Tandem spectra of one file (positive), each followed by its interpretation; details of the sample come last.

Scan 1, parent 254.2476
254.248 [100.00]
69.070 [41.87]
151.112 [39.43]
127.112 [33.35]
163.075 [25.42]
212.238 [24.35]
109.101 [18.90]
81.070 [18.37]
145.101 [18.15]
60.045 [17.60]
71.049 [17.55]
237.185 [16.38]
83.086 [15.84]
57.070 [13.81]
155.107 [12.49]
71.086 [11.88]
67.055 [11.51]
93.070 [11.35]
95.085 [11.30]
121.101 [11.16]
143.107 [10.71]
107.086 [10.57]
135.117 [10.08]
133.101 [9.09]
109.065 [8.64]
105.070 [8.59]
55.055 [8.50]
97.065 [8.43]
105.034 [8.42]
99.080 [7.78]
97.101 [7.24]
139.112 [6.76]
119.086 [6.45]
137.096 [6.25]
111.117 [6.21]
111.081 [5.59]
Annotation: Ion formula C16H32NO+; adduct and structure open. Eluted at 4.4 min.
Annotated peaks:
  55.055 C4H7+ (C12H25NO lost)
  57.070 C4H9+ (C12H23NO lost)
  60.045 C2H6NO+ (C14H26 lost)
  67.055 C5H7+ (C11H25NO lost)
  69.070 C5H9+ (C11H23NO lost)
  71.049 C4H7O+ (C12H25N lost)
  71.086 C5H11+ (C11H21NO lost)
  81.070 C6H9+ (C10H23NO lost)
  83.086 C6H11+ (C10H21NO lost)
  93.070 C7H9+ (C9H23NO lost)
  95.085 C7H11+ (C9H21NO lost)
  97.065 C6H9O+ (C10H23N lost)
  97.101 C7H13+ (C9H19NO lost)
  99.080 C6H11O+ (C10H21N lost)
  105.070 C8H9+ (C8H23NO lost)
  107.086 C8H11+ (C8H21NO lost)
  109.065 C7H9O+ (C9H23N lost)
  109.101 C8H13+ (C8H19NO lost)
  111.081 C7H11O+ (C9H21N lost)
  111.117 C8H15+ (C8H17NO lost)
  119.086 C9H11+ (C7H21NO lost)
  121.101 C9H13+ (C7H19NO lost)
  127.112 C8H15O+ (C8H17N lost)
  133.101 C10H13+ (C6H19NO lost)
  135.117 C10H15+ (C6H17NO lost)
  137.096 C9H13O+ (C7H19N lost)
  139.112 C9H15O+ (C7H17N lost)
  212.238 C14H30N+ (C2H2O lost)
  254.248 C16H32NO+ precursor

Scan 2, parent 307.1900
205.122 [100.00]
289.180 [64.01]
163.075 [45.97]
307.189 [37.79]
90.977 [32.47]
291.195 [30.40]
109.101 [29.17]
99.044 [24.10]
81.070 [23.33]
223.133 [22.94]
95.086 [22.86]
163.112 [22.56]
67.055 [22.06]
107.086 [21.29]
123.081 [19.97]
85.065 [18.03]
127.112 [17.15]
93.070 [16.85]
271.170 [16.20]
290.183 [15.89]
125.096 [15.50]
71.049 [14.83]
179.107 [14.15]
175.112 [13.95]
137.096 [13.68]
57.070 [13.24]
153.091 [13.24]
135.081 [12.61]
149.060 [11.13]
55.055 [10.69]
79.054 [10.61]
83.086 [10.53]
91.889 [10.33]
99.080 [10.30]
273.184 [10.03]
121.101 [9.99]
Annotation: Ion formula C18H27O4+; adduct and structure open. Eluted at 4.4 min.
Annotated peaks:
  55.055 C4H7+
  57.070 C4H9+
  67.055 C5H7+
  71.049 C4H7O+
  79.054 C6H7+
  81.070 C6H9+
  83.086 C6H11+
  85.065 C5H9O+
  93.070 C7H9+
  95.086 C7H11+
  99.044 C5H7O2+
  99.080 C6H11O+
  107.086 C8H11+
  109.101 C8H13+ (C10H14O4 lost)
  121.101 C9H13+ (C9H14O4 lost)
  123.081 C8H11O+ (C10H16O3 lost)
  125.096 C8H13O+ (C10H14O3 lost)
  127.112 C8H15O+ (C10H12O3 lost)
  135.081 C9H11O+ (C9H16O3 lost)
  137.096 C9H13O+ (C9H14O3 lost)
  149.060 C9H9O2+ (C9H18O2 lost)
  153.091 C9H13O2+ (C9H14O2 lost)
  163.075 C10H11O2+ (C8H16O2 lost)
  163.112 C11H15O+ (C7H12O3 lost)
  175.112 C12H15O+ (C6H12O3 lost)
  179.107 C11H15O2+ (C7H12O2 lost)
  205.122 C13H17O2+ (C5H10O2 lost)
  223.133 C13H19O3+ (C5H8O lost)
  271.170 C18H23O2+ (2 H2O lost)
  289.180 C18H25O3+ (H2O lost)
  307.189 C18H27O4+ precursor

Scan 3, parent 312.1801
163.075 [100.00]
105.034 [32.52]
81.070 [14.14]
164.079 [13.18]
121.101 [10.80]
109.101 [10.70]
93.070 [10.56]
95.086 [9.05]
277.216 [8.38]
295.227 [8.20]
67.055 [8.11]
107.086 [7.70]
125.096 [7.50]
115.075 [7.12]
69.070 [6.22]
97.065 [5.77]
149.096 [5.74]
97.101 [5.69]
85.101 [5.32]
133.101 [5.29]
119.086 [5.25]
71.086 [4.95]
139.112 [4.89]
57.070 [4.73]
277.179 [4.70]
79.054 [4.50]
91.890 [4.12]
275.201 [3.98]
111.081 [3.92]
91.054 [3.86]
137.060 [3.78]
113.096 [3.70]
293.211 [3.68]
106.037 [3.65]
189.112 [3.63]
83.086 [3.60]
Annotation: Likely formula C16H22O5 ([M+NH4]+, ion C16H26NO5+). Eluted at 4.4 min.
Annotated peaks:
  57.070 C4H9+
  67.055 C5H7+
  69.070 C5H9+
  71.086 C5H11+
  79.054 C6H7+
  81.070 C6H9+
  85.101 C6H13+
  93.070 C7H9+
  95.086 C7H11+
  97.065 C6H9O+
  97.101 C7H13+
  105.034 C7H5O+
  107.086 C8H11+
  109.101 C8H13+
  115.075 C6H11O2+ (C10H15NO3 lost)
  119.086 C9H11+ (C7H15NO5 lost)
  121.101 C9H13+ (C7H13NO5 lost)
  125.096 C8H13O+ (C8H13NO4 lost)
  133.101 C10H13+ (C6H13NO5 lost)
  139.112 C9H15O+ (C7H11NO4 lost)
  149.096 C10H13O+ (C6H13NO4 lost)
  163.075 C10H11O2+ (C6H15NO3 lost)

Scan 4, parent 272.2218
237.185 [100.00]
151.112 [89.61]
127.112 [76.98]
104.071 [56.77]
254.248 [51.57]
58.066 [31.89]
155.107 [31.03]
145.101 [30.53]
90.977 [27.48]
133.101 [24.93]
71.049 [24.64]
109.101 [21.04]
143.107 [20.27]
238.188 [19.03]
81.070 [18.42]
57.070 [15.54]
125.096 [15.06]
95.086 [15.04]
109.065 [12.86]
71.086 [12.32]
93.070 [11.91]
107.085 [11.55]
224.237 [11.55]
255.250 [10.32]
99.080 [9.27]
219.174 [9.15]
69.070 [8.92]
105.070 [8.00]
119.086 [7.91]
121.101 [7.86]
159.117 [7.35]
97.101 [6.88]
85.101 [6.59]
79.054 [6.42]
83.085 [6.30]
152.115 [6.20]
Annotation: Ion formula C15H30NO3+; adduct and structure open. Eluted at 4.4 min.
Annotated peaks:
  57.070 C4H9+
  69.070 C5H9+
  71.049 C4H7O+
  71.086 C5H11+
  79.054 C6H7+ (C9H23NO3 lost)
  81.070 C6H9+ (C9H21NO3 lost)
  83.085 C6H11+ (C9H19NO3 lost)
  85.101 C6H13+ (C9H17NO3 lost)
  93.070 C7H9+ (C8H21NO3 lost)
  95.086 C7H11+ (C8H19NO3 lost)
  97.101 C7H13+ (C8H17NO3 lost)
  99.080 C6H11O+ (C9H19NO2 lost)
  105.070 C8H9+ (C7H21NO3 lost)
  107.085 C8H11+ (C7H19NO3 lost)
  109.065 C7H9O+ (C8H21NO2 lost)
  109.101 C8H13+ (C7H17NO3 lost)
  119.086 C9H11+ (C6H19NO3 lost)
  121.101 C9H13+ (C6H17NO3 lost)
  125.096 C8H13O+ (C7H17NO2 lost)
  127.112 C8H15O+ (C7H15NO2 lost)
  133.101 C10H13+ (C5H17NO3 lost)
  143.107 C8H15O2+ (C7H15NO lost)
  145.101 C11H13+ (C4H17NO3 lost)
  155.107 C9H15O2+ (C6H15NO lost)
  159.117 C12H15+ (C3H15NO3 lost)
  219.174 C15H23O+ (2 H2O + NH3 lost)
  237.185 C15H25O2+ (H2O + NH3 lost)

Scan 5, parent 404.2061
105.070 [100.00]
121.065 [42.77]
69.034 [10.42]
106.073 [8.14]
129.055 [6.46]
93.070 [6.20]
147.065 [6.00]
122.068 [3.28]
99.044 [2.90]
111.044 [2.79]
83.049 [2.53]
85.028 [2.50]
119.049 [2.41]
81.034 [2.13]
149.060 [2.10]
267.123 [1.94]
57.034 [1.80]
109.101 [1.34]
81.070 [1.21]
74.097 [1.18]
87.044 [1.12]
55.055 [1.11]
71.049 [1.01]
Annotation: Likely formula C22H26O6 ([M+NH4]+, ion C22H30NO6+). Eluted at 4.4 min.
Chance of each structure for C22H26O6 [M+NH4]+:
  Cc1ccc(C2OC3COC(c4ccc(C)cc4)OC3C(C(O)CO)O2)cc1 0.47
  Cc1ccc(C2OCC(C(O)C(O)C3COC(c4ccc(C)cc4)O3)O2)cc1 0.09
  Cc1ccccc1C1OC2COC(c3ccccc3C)OC2C(C(O)CO)O1 0.04
  Cc1ccc(C2OCC(C3OC(c4ccc(C)cc4)OC3C(O)CO)O2)cc1 0.03
  none of these 0.37
Annotated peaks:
  69.034 C4H5O+
  93.070 C7H9+
  105.070 C8H9+
  121.065 C8H9O+
  129.055 C6H9O3+
  147.065 C6H11O4+

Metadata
Sample origin: Homo sapiens
Instrument: Q Exactive
Preparation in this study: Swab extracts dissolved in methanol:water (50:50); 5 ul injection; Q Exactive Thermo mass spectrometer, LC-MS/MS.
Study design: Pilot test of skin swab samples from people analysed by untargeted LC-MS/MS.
Material: skin swab
Extract: methanol:water (50:50)
Method: Q Exactive, LC-MS/MS
Title: CMI Loreal pilot swab samples test
Tags: skin
